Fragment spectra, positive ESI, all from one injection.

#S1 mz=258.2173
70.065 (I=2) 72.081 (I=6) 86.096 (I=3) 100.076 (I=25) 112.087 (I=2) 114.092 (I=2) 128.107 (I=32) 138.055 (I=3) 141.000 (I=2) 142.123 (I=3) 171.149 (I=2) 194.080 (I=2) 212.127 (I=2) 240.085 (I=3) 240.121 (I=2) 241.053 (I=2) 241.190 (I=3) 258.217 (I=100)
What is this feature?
Assigned ions: 128.107 C7H14NO+, 100.076 C5H10NO+, 72.081 C4H10N+. Likely formula C13H27N3O2 ([M+H]+, ion C13H28N3O2+). RT 7.5 min.
Chance of each structure for C13H27N3O2 [M+H]+: CCCC(=O)NCCCCNCCCNC(C)=O (in silico), p=0.12 | CCCC(=O)NCCCNCCCCNC(C)=O (in silico), p=0.07 | not listed, p=0.81

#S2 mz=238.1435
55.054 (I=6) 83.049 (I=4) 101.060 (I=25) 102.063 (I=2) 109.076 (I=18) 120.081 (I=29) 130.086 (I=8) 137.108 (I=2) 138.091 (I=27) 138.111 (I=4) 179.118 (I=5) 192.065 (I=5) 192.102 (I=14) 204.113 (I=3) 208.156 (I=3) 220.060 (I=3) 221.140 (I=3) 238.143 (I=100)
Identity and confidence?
Assigned ions: 192.102 C11H14NO2+, 138.091 C8H12NO+, 120.081 C8H10N+, 101.060 C5H9O2+. Ion formula C13H20NO3+; adduct and structure open. RT 7.5 min.
Chance of each structure for C13H19NO3 [M+H]+: 7-Angelylretronecine, CC=C(C)C(=O)OC1CCN2CC=C(CO)C12, p=0.14 | CC=C(C)C(=O)OCC1=CCN2CCC(O)C12, p=0.09 | 9-Senecioylretronecine, CC(C)=CC(=O)OCC1=CCN2CCC(O)C12, p=0.05 | CC(C)=CC(=O)OC1CCN2CC=C(CO)C12, p=0.04 | not listed, p=0.68

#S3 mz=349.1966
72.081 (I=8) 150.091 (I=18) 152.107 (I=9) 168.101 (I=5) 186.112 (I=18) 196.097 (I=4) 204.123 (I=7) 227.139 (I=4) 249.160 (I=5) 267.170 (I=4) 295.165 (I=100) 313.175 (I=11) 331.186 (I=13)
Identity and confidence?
Fragment formulas: 295.165 C15H23N2O4+, 186.112 C9H16NO3+. Likely formula C15H28N2O7 ([M+H]+, ion C15H29N2O7+). RT 7.5 min.

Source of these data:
Species: Homo sapiens
This injection: extract: wet; method: LC-MS/MS positive, data-dependent MS2 setting IE1; material: stool; treatment: vegan diet
Title: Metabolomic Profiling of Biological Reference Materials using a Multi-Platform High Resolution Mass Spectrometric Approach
